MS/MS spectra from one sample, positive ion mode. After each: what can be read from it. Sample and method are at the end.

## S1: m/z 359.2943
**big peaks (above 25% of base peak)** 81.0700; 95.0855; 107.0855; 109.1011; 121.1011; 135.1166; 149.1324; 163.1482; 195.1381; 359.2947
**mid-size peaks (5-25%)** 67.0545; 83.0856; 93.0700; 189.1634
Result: [M+H-H2O]+ of Lithocholic acid (C24H40O3); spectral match. CC(CCC(=O)O)C1CCC2C3CCC4CC(O)CCC4(C)C3CCC12C. Belongs to Lipids and lipid-like molecules / Steroids and steroid derivatives. tR 6.8 min.
Peaks: 359.2947 = C24H39O2+ precursor; 195.1381 = C12H19O2+; 189.1634 = C14H21+; 163.1482 = C12H19+; 149.1324 = C11H17+; 135.1166 = C10H15+; 121.1011 = C9H13+; 109.1011 = C8H13+; 107.0855 = C8H11+; 95.0855 = C7H11+; 93.0700 = C7H9+; 83.0856 = C6H11+; 81.0700 = C6H9+; 67.0545 = C5H7+

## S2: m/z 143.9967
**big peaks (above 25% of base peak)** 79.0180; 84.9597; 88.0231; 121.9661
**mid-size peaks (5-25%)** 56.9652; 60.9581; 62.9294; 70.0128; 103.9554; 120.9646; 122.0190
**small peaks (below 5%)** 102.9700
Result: Unknown. tR 6.5 min.

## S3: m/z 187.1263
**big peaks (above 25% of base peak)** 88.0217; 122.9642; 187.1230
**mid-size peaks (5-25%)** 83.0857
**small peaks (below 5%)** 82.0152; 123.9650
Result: Unknown. tR 8.7 min.

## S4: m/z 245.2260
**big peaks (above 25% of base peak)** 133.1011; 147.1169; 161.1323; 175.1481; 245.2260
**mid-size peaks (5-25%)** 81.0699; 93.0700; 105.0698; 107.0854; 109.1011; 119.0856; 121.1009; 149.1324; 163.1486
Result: Ion formula C18H29+; adduct and structure open. Estimated probability 1.00. tR 6.4 min.
Peaks: 245.2260 = C18H29+ precursor; 175.1481 = C13H19+; 163.1486 = C12H19+; 161.1323 = C12H17+; 149.1324 = C11H17+; 147.1169 = C11H15+; 133.1011 = C10H13+; 121.1009 = C9H13+; 119.0856 = C9H11+; 109.1011 = C8H13+; 107.0854 = C8H11+; 105.0698 = C8H9+; 93.0700 = C7H9+; 81.0699 = C6H9+

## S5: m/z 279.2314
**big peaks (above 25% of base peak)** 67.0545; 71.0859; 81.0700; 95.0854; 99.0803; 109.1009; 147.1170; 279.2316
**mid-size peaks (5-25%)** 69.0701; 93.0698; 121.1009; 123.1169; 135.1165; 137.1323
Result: Ion formula C18H31O2+; adduct and structure open. Likely class: Fatty Acyls. Possibly formed in the source. Estimated probability 1.00. tR 6.8 min.
Peaks: 279.2316 = C18H31O2+ precursor; 147.1170 = C11H15+; 137.1323 = C10H17+; 135.1165 = C10H15+; 123.1169 = C9H15+; 121.1009 = C9H13+; 109.1009 = C8H13+; 99.0803 = C6H11O+; 95.0854 = C7H11+; 93.0698 = C7H9+; 81.0700 = C6H9+; 71.0859 = C5H11+; 69.0701 = C5H9+; 67.0545 = C5H7+

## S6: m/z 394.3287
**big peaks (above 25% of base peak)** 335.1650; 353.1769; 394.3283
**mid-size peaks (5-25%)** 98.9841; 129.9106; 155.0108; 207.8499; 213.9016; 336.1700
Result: Not annotated. tR 6.6 min.

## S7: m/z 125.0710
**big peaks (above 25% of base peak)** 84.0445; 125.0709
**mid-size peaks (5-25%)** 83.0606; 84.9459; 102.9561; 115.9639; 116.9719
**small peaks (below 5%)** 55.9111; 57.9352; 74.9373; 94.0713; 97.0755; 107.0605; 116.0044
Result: Ion formula C6H9N2O+; adduct and structure open. Estimated probability 0.99. tR 9.4 min.
Peaks: 125.0709 = C6H9N2O+ precursor; 107.0605 = C6H7N2+; 97.0755 = C5H9N2+; 84.0445 = C4H6NO+; 83.0606 = C4H7N2+

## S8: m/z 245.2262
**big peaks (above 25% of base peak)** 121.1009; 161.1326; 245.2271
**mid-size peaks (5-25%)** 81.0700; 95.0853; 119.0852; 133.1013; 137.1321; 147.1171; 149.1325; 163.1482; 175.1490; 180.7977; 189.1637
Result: Ion formula C18H29+; adduct and structure open. Estimated probability 1.00. tR 7.3 min.
Peaks: 245.2271 = C18H29+ precursor; 189.1637 = C14H21+; 175.1490 = C13H19+; 163.1482 = C12H19+; 161.1326 = C12H17+; 149.1325 = C11H17+; 147.1171 = C11H15+; 137.1321 = C10H17+; 133.1013 = C10H13+; 121.1009 = C9H13+; 119.0852 = C9H11+; 95.0853 = C7H11+; 81.0700 = C6H9+

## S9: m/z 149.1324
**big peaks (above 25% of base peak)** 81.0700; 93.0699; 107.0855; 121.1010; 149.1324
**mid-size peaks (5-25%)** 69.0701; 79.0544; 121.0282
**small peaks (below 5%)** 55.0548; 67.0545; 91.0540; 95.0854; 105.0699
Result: Ion formula C11H17+; adduct and structure open. Possibly formed in the source. Estimated probability 1.00. tR 7.0 min.
Peaks: 149.1324 = C11H17+ precursor; 121.1010 = C9H13+; 107.0855 = C8H11+; 105.0699 = C8H9+; 95.0854 = C7H11+; 93.0699 = C7H9+; 91.0540 = C7H7+; 81.0700 = C6H9+; 79.0544 = C6H7+; 69.0701 = C5H9+; 67.0545 = C5H7+; 55.0548 = C4H7+

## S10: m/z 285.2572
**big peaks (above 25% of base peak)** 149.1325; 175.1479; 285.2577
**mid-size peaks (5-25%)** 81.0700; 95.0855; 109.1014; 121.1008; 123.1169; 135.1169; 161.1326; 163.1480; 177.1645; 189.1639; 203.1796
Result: Ion formula C21H33+; adduct and structure open. Likely class: Steroids and steroid derivatives. Estimated probability 1.00. tR 6.3 min.
Peaks: 285.2577 = C21H33+ precursor; 203.1796 = C15H23+; 189.1639 = C14H21+; 177.1645 = C13H21+; 175.1479 = C13H19+; 163.1480 = C12H19+; 161.1326 = C12H17+; 149.1325 = C11H17+; 135.1169 = C10H15+; 123.1169 = C9H15+; 121.1008 = C9H13+; 109.1014 = C8H13+; 95.0855 = C7H11+; 81.0700 = C6H9+
Chance of each structure: 46% pregnanediol, CC(O)C1CCC2C3CCC4CC(O)CCC4(C)C3CCC12C as [M+H-2H2O]+; 4% 5alpha-pregnene-3beta-ol, C=CC1CCC2C3CCC4CC(O)CCC4(C)C3CCC12C as [M+H-H2O]+; 50% not listed

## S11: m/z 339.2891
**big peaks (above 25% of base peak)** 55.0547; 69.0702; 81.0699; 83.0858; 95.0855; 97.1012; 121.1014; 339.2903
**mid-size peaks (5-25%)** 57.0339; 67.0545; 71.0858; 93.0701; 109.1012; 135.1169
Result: Likely formula C21H40O4 ([M+H-H2O]+, ion C21H39O3+). Likely class: Glycerolipids. Estimated probability 0.96. tR 6.5 min.
Peaks: 339.2903 = C21H39O3+ precursor; 135.1169 = C10H15+; 121.1014 = C9H13+; 109.1012 = C8H13+; 97.1012 = C7H13+; 95.0855 = C7H11+; 93.0701 = C7H9+; 83.0858 = C6H11+; 81.0699 = C6H9+; 71.0858 = C5H11+; 69.0702 = C5H9+; 67.0545 = C5H7+; 57.0339 = C3H5O+; 55.0547 = C4H7+

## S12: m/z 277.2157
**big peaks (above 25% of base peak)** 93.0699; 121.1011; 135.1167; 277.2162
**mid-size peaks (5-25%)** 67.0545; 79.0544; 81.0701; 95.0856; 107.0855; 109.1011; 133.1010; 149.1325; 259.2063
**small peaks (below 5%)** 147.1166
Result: Ion formula C18H29O2+; adduct and structure open. Likely class: Fatty Acyls. Estimated probability 1.00. tR 6.2 min.
Peaks: 277.2162 = C18H29O2+ precursor; 259.2063 = C18H27O+; 149.1325 = C11H17+; 147.1166 = C11H15+; 135.1167 = C10H15+; 133.1010 = C10H13+; 121.1011 = C9H13+; 109.1011 = C8H13+; 107.0855 = C8H11+; 95.0856 = C7H11+; 93.0699 = C7H9+; 81.0701 = C6H9+; 79.0544 = C6H7+; 67.0545 = C5H7+

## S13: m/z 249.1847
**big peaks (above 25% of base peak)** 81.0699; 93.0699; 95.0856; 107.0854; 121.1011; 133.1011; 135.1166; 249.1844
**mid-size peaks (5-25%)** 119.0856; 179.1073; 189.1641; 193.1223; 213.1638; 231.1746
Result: Ion formula C16H25O2+; adduct and structure open. Estimated probability 1.00. tR 6.8 min.
Peaks: 249.1844 = C16H25O2+ precursor; 231.1746 = C16H23O+; 213.1638 = C16H21+; 193.1223 = C12H17O2+; 189.1641 = C14H21+; 179.1073 = C11H15O2+; 135.1166 = C10H15+; 133.1011 = C10H13+; 121.1011 = C9H13+; 119.0856 = C9H11+; 107.0854 = C8H11+; 95.0856 = C7H11+; 93.0699 = C7H9+; 81.0699 = C6H9+

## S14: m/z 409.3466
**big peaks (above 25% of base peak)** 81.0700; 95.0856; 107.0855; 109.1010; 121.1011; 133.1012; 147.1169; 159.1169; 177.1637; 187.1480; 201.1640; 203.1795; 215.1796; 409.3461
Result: Ion formula C29H45O+; adduct and structure open. Estimated probability 1.00. tR 8.0 min.
Peaks: 409.3461 = C29H45O+ precursor; 215.1796 = C16H23+; 203.1795 = C15H23+; 201.1640 = C15H21+; 187.1480 = C14H19+; 177.1637 = C13H21+; 159.1169 = C12H15+; 147.1169 = C11H15+; 133.1012 = C10H13+; 121.1011 = C9H13+; 109.1010 = C8H13+; 107.0855 = C8H11+; 95.0856 = C7H11+; 81.0700 = C6H9+

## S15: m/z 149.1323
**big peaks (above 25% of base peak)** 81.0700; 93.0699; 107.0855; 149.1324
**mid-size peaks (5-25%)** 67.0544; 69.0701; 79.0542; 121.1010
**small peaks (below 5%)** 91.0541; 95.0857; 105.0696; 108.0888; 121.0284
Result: Ion formula C11H17+; adduct and structure open. Estimated probability 1.00. tR 6.6 min.
Peaks: 149.1324 = C11H17+ precursor; 121.1010 = C9H13+; 107.0855 = C8H11+; 105.0696 = C8H9+; 95.0857 = C7H11+; 93.0699 = C7H9+; 91.0541 = C7H7+; 81.0700 = C6H9+; 79.0542 = C6H7+; 69.0701 = C5H9+; 67.0544 = C5H7+

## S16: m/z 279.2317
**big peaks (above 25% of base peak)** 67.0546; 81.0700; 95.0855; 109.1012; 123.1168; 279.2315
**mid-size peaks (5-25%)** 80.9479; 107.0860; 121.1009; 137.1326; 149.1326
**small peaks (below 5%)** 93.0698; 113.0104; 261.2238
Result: Ion formula C18H31O2+; adduct and structure open. Likely class: Fatty Acyls. Estimated probability 1.00. tR 7.4 min.
Peaks: 279.2315 = C18H31O2+ precursor; 149.1326 = C11H17+; 137.1326 = C10H17+; 123.1168 = C9H15+; 121.1009 = C9H13+; 109.1012 = C8H13+; 107.0860 = C8H11+; 95.0855 = C7H11+; 93.0698 = C7H9+; 81.0700 = C6H9+; 67.0546 = C5H7+

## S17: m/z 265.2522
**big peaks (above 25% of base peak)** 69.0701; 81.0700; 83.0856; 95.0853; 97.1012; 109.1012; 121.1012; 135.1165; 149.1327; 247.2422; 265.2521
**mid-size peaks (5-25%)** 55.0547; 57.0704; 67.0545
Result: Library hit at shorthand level: FA 18:1 | C18H34O2 | [M+H-H2O]+. Double-bond position and branching are not determined. Belongs to fatty acid. tR 7.0 min.
Peaks: 265.2521 = C18H33O+ precursor; 247.2422 = C18H31+; 149.1327 = C11H17+; 135.1165 = C10H15+; 121.1012 = C9H13+; 109.1012 = C8H13+; 97.1012 = C7H13+; 95.0853 = C7H11+; 83.0856 = C6H11+; 81.0700 = C6H9+; 69.0701 = C5H9+; 67.0545 = C5H7+; 57.0704 = C4H9+; 55.0547 = C4H7+

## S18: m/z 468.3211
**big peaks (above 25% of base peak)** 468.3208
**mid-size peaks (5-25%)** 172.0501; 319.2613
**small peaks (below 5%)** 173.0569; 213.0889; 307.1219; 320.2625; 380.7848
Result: No annotation. tR 8.2 min.

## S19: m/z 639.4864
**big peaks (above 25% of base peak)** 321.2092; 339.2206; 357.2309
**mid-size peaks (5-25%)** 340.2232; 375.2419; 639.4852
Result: Not annotated. tR 7.0 min.

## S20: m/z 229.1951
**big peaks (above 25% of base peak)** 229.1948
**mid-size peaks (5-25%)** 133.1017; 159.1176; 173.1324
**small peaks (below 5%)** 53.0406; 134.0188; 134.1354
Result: Ion formula C17H25+; adduct and structure open. Estimated probability 0.98. tR 7.9 min.
Peaks: 229.1948 = C17H25+ precursor; 173.1324 = C13H17+; 159.1176 = C12H15+; 133.1017 = C10H13+

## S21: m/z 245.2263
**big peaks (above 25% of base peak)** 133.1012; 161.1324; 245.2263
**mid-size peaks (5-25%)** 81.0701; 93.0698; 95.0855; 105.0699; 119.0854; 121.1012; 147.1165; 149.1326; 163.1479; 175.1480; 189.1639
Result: Ion formula C18H29+; adduct and structure open. Estimated probability 1.00. tR 7.8 min.
Peaks: 245.2263 = C18H29+ precursor; 189.1639 = C14H21+; 175.1480 = C13H19+; 163.1479 = C12H19+; 161.1324 = C12H17+; 149.1326 = C11H17+; 147.1165 = C11H15+; 133.1012 = C10H13+; 121.1012 = C9H13+; 119.0854 = C9H11+; 105.0699 = C8H9+; 95.0855 = C7H11+; 93.0698 = C7H9+; 81.0701 = C6H9+

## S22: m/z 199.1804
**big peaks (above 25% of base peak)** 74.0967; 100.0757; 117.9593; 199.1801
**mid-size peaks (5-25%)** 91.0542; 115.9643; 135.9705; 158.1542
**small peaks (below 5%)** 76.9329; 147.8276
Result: Likely formula C11H22N2O ([M+H]+, ion C11H23N2O+). Likely class: Organic carbonic acids and derivatives. Estimated probability 0.95. tR 9.3 min.
Peaks: 199.1801 = C11H23N2O+ precursor; 158.1542 = C9H20NO+; 100.0757 = C5H10NO+; 91.0542 = C7H7+; 74.0967 = C4H12N+
Chance of each structure for C11H22N2O [M+H]+: 38% 3-cyclohexyl-1,1-diethylurea, CCN(CC)C(=O)NC1CCCCC1; 62% not listed

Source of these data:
Sample origin: Rattus
Instrument: Q Exactive
Preparation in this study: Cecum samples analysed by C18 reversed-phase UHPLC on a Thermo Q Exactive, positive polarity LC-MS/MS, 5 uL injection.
Material: cecum
Method: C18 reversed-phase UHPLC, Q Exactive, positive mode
Data set: SEED - Rat Cecum
MassIVE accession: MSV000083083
